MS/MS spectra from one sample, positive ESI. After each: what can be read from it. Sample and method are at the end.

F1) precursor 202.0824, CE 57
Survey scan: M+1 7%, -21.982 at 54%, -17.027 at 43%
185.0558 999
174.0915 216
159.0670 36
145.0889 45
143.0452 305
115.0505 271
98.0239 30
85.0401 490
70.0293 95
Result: Ion formula C7H12N3O4+; adduct and structure open. RT = 2.3 min.
Fragment ions: 70.0293: C3H4NO+ | 85.0401: C3H5N2O+ | 115.0505: C4H7N2O2+ (C3H5NO2 lost) | 143.0452: C5H7N2O3+ (C2H5NO lost) | 185.0558: C7H9N2O4+ (NH3 lost)

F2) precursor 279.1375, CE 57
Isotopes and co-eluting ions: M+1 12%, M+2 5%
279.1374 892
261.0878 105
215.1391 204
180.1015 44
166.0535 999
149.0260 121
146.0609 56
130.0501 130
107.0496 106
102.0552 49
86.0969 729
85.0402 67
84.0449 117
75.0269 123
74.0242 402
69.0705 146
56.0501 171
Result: Likely formula C11H22N2O4S ([M+H]+, ion C11H23N2O4S+). Class: Carboxylic acids and derivatives. RT = 2.3 min.
Fragment ions: 56.0501: C3H6N+ | 69.0705: C5H9+ | 74.0242: C2H4NO2+ | 84.0449: C4H6NO+ | 85.0402: C3H5N2O+ | 86.0969: C5H12N+ | 102.0552: C4H8NO2+ | 107.0496: C7H7O+ | 130.0501: C5H8NO3+ | 146.0609: C9H8NO+ | 166.0535: C5H12NO3S+ | 180.1015: C10H14NO2+ (CH9NO2S lost) | 215.1391: C10H19N2O3+ (CH4OS lost) | 279.1374: precursor
Candidates for C11H22N2O4S [M+H]+, with the chance of each: Ile-Met(O), CCC(C)C(N)C(=O)NC(CC[S+](C)[O-])C(=O)O: 0.32 | CC(C)CC(N)C(=O)NC(CCS(C)=O)C(=O)O: 0.09 | something else: 0.59

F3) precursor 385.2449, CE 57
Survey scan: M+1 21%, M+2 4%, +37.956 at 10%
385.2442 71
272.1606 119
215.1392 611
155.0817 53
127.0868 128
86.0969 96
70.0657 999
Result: Likely formula C18H32N4O5 ([M+H]+, ion C18H33N4O5+). Class: Polypeptides. RT = 2.3 min.
Fragment ions: 70.0657: C4H8N+ | 86.0969: C5H12N+ | 127.0868: C6H11N2O+ | 155.0817: C7H11N2O2+ | 215.1392: C10H19N2O3+ | 272.1606: C12H22N3O4+ | 385.2442: precursor
Candidates for C18H32N4O5 [M+H]+, with the chance of each: CC(C)CC(N)C(=O)NCC(=O)N1CCCC1C(=O)NC(C(=O)O)C(C)C (in silico): 0.11 | CCC(C)C(N)C(=O)NCC(=O)N1CCCC1C(=O)NC(C(=O)O)C(C)C (in silico): 0.09 | something else: 0.80

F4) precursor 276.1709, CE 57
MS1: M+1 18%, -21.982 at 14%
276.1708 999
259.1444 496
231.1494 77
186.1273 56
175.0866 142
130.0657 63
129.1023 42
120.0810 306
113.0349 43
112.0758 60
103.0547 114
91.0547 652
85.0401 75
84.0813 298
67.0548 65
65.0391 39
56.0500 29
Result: Likely formula C15H21N3O2 ([M+H]+, ion C15H22N3O2+). Class: Carboxylic acids and derivatives. RT = 2.3 min.
Fragment ions: 56.0500: C3H6N+ | 65.0391: C5H5+ | 67.0548: C5H7+ | 84.0813: C5H10N+ | 85.0401: C3H5N2O+ | 91.0547: C7H7+ | 103.0547: C8H7+ | 112.0758: C6H10NO+ | 113.0349: C4H5N2O2+ | 120.0810: C8H10N+ | 129.1023: C6H13N2O+ | 130.0657: C9H8N+ | 175.0866: C10H11N2O+ | 186.1273: C13H16N+ (C2H6N2O2 lost) | 231.1494: C14H19N2O+ (CH3NO lost) | 259.1444: C15H19N2O2+ (NH3 lost) | 276.1708: precursor
Candidates for C15H21N3O2 [M+H]+, with the chance of each: 3-(4-aminobutyl)-6-benzylpiperazine-2,5-dione, NCCCCC1NC(=O)C(Cc2ccccc2)NC1=O: 0.17 | CC(C)(N)CC1NC(=O)C(Cc2ccccc2)NC1=O (in silico): 0.05 | something else: 0.78

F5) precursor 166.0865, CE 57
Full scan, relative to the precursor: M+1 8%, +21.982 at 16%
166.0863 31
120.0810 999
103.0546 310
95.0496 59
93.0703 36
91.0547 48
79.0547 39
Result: Putatively Phenylalanine (C9H11NO2, [M+H]+): c1(CC(N)C(=O)O)ccccc1. Compound class: Organic acids and derivatives > Carboxylic acids and derivatives. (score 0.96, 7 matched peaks). RT = 2.3 min.
Fragment ions: 79.0547: C6H7+ from *c1ccccc1 | 91.0547: C7H7+ benzyl/tropylium | 93.0703: C7H9+ from *Cc1ccccc1 | 95.0496: C6H7O+ (C3H5NO lost) | 103.0546: C8H7+ (CH5NO2 lost) | 120.0810: C8H10N+ phenylalanine immonium | 166.0863: precursor

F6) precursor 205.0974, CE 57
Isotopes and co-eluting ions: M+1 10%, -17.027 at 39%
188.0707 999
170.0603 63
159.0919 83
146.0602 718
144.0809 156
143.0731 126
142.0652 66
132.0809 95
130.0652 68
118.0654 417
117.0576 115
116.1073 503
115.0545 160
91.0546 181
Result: Neutral formula C11H12N2O2 ([M+H]+); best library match Tryptophan, SMILES NC(Cc1c[nH]c2ccccc12)C(=O)O. (Indoles and derivatives). RT = 2.3 min.
Fragment ions: 91.0546: C7H7+ | 115.0545: C9H7+ (C2H6N2O2 lost) | 117.0576: C8H7N+• | 118.0654: C8H8N+ from *c1c[nH]c2ccccc12 | 130.0652: C9H8N+ indolylmethyl (quinolinium) | 132.0809: C9H10N+ from *Cc1c[nH]c2ccccc12 | 142.0652: C10H8N+ (CH5NO2 lost) | 143.0731: C10H9N+• | 144.0809: C10H10N+ (CH3NO2 lost) | 146.0602: C9H8NO+ (C2H5NO lost) | 159.0919: C10H11N2+ tryptophan immonium | 170.0603: C11H8NO+ (H2O + NH3 lost) | 188.0707: C11H10NO2+ (NH3 lost)

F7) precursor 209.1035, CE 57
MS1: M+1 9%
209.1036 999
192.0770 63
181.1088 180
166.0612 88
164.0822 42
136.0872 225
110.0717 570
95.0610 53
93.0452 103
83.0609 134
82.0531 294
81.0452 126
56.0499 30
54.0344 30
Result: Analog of Cyclo(his-pro) (O=C1NC(Cc2cnc[nH]2)C(=O)N2CCCC12); mass difference -26.0157, -C2H2. (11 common, 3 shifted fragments) So [M+H]+ of C9H12N4O2. Suggests C2H2 fewer. Treat the relationship as a lead only. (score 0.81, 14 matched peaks). RT = 2.3 min.
Fragment ions: 54.0344: C3H4N+ | 56.0499: C3H6N+ | 81.0452: C4H5N2+ | 83.0609: C4H7N2+ | 93.0452: C5H5N2+ | 95.0610: C5H7N2+ | 110.0717: C5H8N3+ (C4H5NO2 lost) | 136.0872: C7H10N3+ (C2H3NO2 lost) | 166.0612: C7H8N3O2+ (C2H5N lost) | 181.1088: C8H13N4O+ (CO lost) | 209.1036: precursor

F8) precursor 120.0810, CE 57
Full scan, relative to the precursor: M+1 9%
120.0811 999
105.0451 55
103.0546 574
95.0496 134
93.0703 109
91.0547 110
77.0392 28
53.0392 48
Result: Ion formula C8H10N+; adduct and structure open. May be an in-source fragment. RT = 2.3 min.
Fragment ions: 53.0392: C4H5+ (C4H5N lost) | 77.0392: C6H5+ (C2H5N lost) | 91.0547: C7H7+ (CH3N lost) | 93.0703: C7H9+ (HCN lost) | 103.0546: C8H7+ (NH3 lost) | 120.0811: precursor

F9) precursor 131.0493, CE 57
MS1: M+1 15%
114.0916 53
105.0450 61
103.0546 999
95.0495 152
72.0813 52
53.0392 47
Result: Ion formula C9H7O+; adduct and structure open. RT = 2.3 min.
Fragment ions: 103.0546: C8H7+ (CO lost)

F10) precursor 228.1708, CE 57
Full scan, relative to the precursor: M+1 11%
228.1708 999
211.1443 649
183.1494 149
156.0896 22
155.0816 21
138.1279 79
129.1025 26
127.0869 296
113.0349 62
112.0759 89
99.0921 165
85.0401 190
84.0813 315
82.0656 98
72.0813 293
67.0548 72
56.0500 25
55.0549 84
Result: Ion formula C11H22N3O2+; adduct and structure open. Class: Carboxylic acids and derivatives. RT = 2.3 min.
Fragment ions: 55.0549: C4H7+ | 67.0548: C5H7+ | 72.0813: C4H10N+ | 82.0656: C5H8N+ | 84.0813: C5H10N+ | 85.0401: C3H5N2O+ | 99.0921: C5H11N2+ | 112.0759: C6H10NO+ | 113.0349: C4H5N2O2+ | 127.0869: C6H11N2O+ | 138.1279: C9H16N+ (C2H6N2O2 lost) | 183.1494: C10H19N2O+ (CH3NO lost) | 211.1443: C11H19N2O2+ (NH3 lost) | 228.1708: precursor
Candidates for C11H21N3O2 [M+H]+, with the chance of each: 3-(4-aminobutyl)-6-propan-2-ylpiperazine-2,5-dione, CC(C)C1NC(=O)C(CCCCN)NC1=O (in silico): 0.10 | something else: 0.90

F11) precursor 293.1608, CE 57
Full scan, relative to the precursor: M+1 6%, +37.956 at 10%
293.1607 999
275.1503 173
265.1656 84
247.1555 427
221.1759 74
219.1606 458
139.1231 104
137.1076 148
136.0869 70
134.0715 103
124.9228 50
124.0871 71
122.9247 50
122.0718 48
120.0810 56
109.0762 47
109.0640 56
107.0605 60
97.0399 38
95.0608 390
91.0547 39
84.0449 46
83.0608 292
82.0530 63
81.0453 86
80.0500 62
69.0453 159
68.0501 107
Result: Tentative composition C14H21N4O3+. RT = 2.3 min.
Fragment ions: 68.0501: C4H6N+ | 69.0453: C3H5N2+ | 80.0500: C5H6N+ | 81.0453: C4H5N2+ | 83.0608: C4H7N2+ | 84.0449: C4H6NO+ | 91.0547: C7H7+ | 95.0608: C5H7N2+ | 97.0399: C4H5N2O+ | 107.0605: C6H7N2+ | 109.0640: C5H7N3+• | 109.0762: C6H9N2+ | 120.0810: C8H10N+ | 122.0718: C6H8N3+ | 124.0871: C6H10N3+ | 134.0715: C7H8N3+ | 136.0869: C7H10N3+ | 137.1076: C8H13N2+ | 139.1231: C8H15N2+ | 219.1606: C12H19N4+ (C2H2O3 lost) | 221.1759: C12H21N4+ (C2O3 lost) | 247.1555: C13H19N4O+ (CH2O2 lost) | 265.1656: C13H21N4O2+ (CO lost) | 275.1503: C14H19N4O2+ (H2O lost) | 293.1607: precursor

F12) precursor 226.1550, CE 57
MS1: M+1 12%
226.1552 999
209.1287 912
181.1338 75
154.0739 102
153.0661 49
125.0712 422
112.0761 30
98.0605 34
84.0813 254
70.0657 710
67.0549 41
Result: Likely formula C11H19N3O2 ([M+H]+, ion C11H20N3O2+). Class: Carboxylic acids and derivatives. RT = 2.3 min.
Fragment ions: 67.0549: C5H7+ | 70.0657: C4H8N+ | 84.0813: C5H10N+ | 125.0712: C6H9N2O+ | 153.0661: C7H9N2O2+ (C4H11N lost) | 154.0739: C7H10N2O2+• | 181.1338: C10H17N2O+ (CH3NO lost) | 209.1287: C11H17N2O2+ (NH3 lost) | 226.1552: precursor
Candidates for C11H19N3O2 [M+H]+, with the chance of each: NCCCCC1NC(=O)C2CCCN2C1=O: 0.30 | something else: 0.70

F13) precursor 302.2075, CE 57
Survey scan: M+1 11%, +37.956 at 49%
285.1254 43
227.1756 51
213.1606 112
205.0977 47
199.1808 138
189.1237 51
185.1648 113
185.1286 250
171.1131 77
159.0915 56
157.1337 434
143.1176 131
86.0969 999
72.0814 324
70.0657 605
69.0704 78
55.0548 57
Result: Likely formula C14H27N3O4 ([M+H]+, ion C14H28N3O4+). RT = 2.3 min.
Fragment ions: 55.0548: C4H7+ | 69.0704: C5H9+ | 70.0657: C4H8N+ | 72.0814: C4H10N+ | 86.0969: C5H12N+ | 143.1176: C7H15N2O+ | 157.1337: C8H17N2O+ | 159.0915: C10H11N2+ | 171.1131: C8H15N2O2+ | 185.1286: C9H17N2O2+ | 185.1648: C10H21N2O+ | 189.1237: C8H17N2O3+ | 199.1808: C11H23N2O+ | 213.1606: C11H21N2O2+ (C3H7NO2 lost) | 227.1756: C12H23N2O2+ (C2H5NO2 lost)

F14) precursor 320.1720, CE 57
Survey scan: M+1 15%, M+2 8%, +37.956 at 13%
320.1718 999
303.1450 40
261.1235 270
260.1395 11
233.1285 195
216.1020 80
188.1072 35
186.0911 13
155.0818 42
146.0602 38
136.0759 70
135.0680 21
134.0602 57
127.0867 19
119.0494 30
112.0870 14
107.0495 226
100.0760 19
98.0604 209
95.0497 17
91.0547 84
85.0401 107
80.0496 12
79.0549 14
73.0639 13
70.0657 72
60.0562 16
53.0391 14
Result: Likely formula C15H21N5O3 ([M+H]+, ion C15H22N5O3+). RT = 2.3 min.
Fragment ions: 53.0391: C4H5+ | 70.0657: C4H8N+ | 79.0549: C6H7+ | 80.0496: C5H6N+ | 85.0401: C3H5N2O+ | 91.0547: C7H7+ | 95.0497: C6H7O+ | 98.0604: C5H8NO+ | 100.0760: C5H10NO+ | 107.0495: C7H7O+ | 112.0870: C5H10N3+ | 119.0494: C8H7O+ | 127.0867: C6H11N2O+ | 134.0602: C8H8NO+ | 136.0759: C8H10NO+ | 146.0602: C9H8NO+ | 155.0818: C7H11N2O2+ | 186.0911: C12H12NO+ | 188.1072: C12H14NO+ | 216.1020: C13H14NO2+ | 233.1285: C13H17N2O2+ (C2H5N3O lost) | 260.1395: C14H18N3O2+ (CH4N2O lost) | 261.1235: C14H17N2O3+ (CH5N3 lost) | 320.1718: precursor
Candidates for C15H21N5O3 [M+H]+, with the chance of each: N=C(N)NCCCC1NC(=O)C(Cc2ccc(O)cc2)NC1=O: 0.50 | something else: 0.50

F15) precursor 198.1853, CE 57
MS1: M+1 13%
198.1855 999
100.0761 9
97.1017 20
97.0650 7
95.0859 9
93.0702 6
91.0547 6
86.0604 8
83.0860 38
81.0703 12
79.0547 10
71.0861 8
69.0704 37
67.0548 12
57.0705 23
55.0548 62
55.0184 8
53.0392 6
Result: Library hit: Azacyclotridecan-2-one; C12H23NO; [M+H]+; O=C1CCCCCCCCCCCN1. The isomer N-Octyl-2-pyrrolidone (CCCCCCCCN1CCCC1=O) fits about as well. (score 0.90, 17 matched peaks). RT = 2.4 min.
Fragment ions: 53.0392: C4H5+ | 55.0184: C3H3O+ | 55.0548: C4H7+ | 57.0705: C4H9+ | 67.0548: C5H7+ | 69.0704: C5H9+ | 71.0861: C5H11+ | 79.0547: C6H7+ | 81.0703: C6H9+ | 83.0860: C6H11+ | 86.0604: C4H8NO+ | 91.0547: C7H7+ | 93.0702: C7H9+ | 95.0859: C7H11+ | 97.0650: C6H9O+ | 97.1017: C7H13+ | 100.0761: C5H10NO+ (C7H14 lost) | 198.1855: precursor

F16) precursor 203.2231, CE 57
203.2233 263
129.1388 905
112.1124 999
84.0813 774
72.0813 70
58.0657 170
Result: Level 2: Spermine | C10H26N4 | [M+H]+ | NCCCNCCCCNCCCN. Class: Organic nitrogen compounds > Organonitrogen compounds. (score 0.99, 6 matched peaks). RT = 2.4 min.
Fragment ions: 58.0657: C3H8N+ | 72.0813: C4H10N+ | 84.0813: C5H10N+ | 129.1388: C7H17N2+ from *CCCCNCCCN | 203.2233: precursor

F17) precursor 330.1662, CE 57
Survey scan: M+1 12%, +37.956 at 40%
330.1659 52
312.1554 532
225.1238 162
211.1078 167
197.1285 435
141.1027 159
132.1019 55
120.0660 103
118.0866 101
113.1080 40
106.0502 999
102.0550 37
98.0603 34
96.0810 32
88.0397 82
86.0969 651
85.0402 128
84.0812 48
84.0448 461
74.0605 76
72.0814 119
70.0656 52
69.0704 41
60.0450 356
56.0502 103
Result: Ion formula C14H24N3O6+; adduct and structure open. RT = 2.4 min.
Fragment ions: 56.0502: C3H6N+ | 60.0450: C2H6NO+ | 69.0704: C5H9+ | 70.0656: C4H8N+ | 72.0814: C4H10N+ | 74.0605: C3H8NO+ | 84.0448: C4H6NO+ | 84.0812: C5H10N+ | 85.0402: C3H5N2O+ | 86.0969: C5H12N+ | 88.0397: C3H6NO2+ | 106.0502: C3H8NO3+ | 118.0866: C5H12NO2+ | 120.0660: C4H10NO3+ | 132.1019: C6H14NO2+ | 141.1027: C7H13N2O+ | 197.1285: C10H17N2O2+ | 211.1078: C10H15N2O3+ | 225.1238: C11H17N2O3+ | 312.1554: C14H22N3O5+ (H2O lost) | 330.1659: precursor

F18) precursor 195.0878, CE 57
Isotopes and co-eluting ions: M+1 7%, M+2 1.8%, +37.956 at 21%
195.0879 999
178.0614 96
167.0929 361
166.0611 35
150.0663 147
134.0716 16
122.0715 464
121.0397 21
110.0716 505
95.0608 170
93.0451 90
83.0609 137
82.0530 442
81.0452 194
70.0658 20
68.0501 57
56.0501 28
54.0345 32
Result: Ion formula C8H11N4O2+; adduct and structure open. Class: Carboxylic acids and derivatives. RT = 2.4 min.
Fragment ions: 54.0345: C3H4N+ | 56.0501: C3H6N+ | 68.0501: C4H6N+ | 81.0452: C4H5N2+ | 83.0609: C4H7N2+ | 93.0451: C5H5N2+ | 95.0608: C5H7N2+ | 110.0716: C5H8N3+ (C3H3NO2 lost) | 121.0397: C6H5N2O+ (C2H6N2O lost) | 122.0715: C6H8N3+ (C2H3NO2 lost) | 150.0663: C7H8N3O+ (CH3NO lost) | 166.0611: C7H8N3O2+ (CH3N lost) | 167.0929: C7H11N4O+ (CO lost) | 178.0614: C8H8N3O2+ (NH3 lost) | 195.0879: precursor

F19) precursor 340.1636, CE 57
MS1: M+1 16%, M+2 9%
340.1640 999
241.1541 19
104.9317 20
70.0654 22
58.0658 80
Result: Likely formula C14H27N3O4 ([M+K]+, ion C14H27KN3O4+). Another ion of the same compound would help confirm this. RT = 2.4 min.
Fragment ions: 58.0658: C3H8N+ | 70.0654: C4H8N+ | 340.1640: precursor

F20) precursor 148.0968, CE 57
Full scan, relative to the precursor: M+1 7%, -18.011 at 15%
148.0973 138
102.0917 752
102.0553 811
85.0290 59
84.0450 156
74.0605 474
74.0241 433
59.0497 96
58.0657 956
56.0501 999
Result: Ion formula C6H14NO3+; adduct and structure open. Class: Carboxylic acids and derivatives. RT = 2.4 min.
Fragment ions: 56.0501: C3H6N+ (C3H8O3 lost) | 58.0657: C3H8N+ (C3H6O3 lost) | 59.0497: C3H7O+ (C3H7NO2 lost) | 74.0241: C2H4NO2+ (C4H10O lost) | 74.0605: C3H8NO+ (C3H6O2 lost) | 84.0450: C4H6NO+ (C2H8O2 lost) | 85.0290: C4H5O2+ (C2H9NO lost) | 102.0553: C4H8NO2+ (C2H6O lost) | 102.0917: C5H12NO+ (CH2O2 lost) | 148.0973: precursor

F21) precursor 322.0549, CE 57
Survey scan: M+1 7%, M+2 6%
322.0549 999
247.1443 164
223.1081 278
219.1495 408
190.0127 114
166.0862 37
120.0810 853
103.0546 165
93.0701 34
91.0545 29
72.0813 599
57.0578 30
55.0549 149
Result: Likely formula C10H13N5O5 ([M+K]+, ion C10H13KN5O5+). Class: Purine nucleosides. Another ion of the same compound would help confirm this. RT = 2.4 min.
Fragment ions: 55.0549: C4H7+ | 72.0813: C4H10N+ | 120.0810: C8H10N+ | 190.0127: C5H5KN5O+ | 322.0549: precursor

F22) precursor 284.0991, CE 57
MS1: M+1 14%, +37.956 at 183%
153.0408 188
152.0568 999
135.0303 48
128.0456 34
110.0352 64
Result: Likely formula C10H13N5O5 ([M+H]+, ion C10H14N5O5+). Class: Purine nucleosides. RT = 2.4 min.
Fragment ions: 110.0352: C4H4N3O+ | 135.0303: C5H3N4O+ | 152.0568: C5H6N5O+ | 153.0408: C5H5N4O2+
Candidates for C10H13N5O5 [M+H]+, with the chance of each: Guanosine, Nc1nc2c(ncn2C2OC(CO)C(O)C2O)c(=O)[nH]1: 0.43 | something else: 0.57

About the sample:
Instrument: Thermo Q Exactive HF hybrid Orbitrap
Run type: pooled QC
This injection: chromatography: HILIC; ACQUITY UPLC BEH Amide (150 x 2.1mm,1.7um); factor: Pool; sample source: bacterial growth media; material: Media
Study: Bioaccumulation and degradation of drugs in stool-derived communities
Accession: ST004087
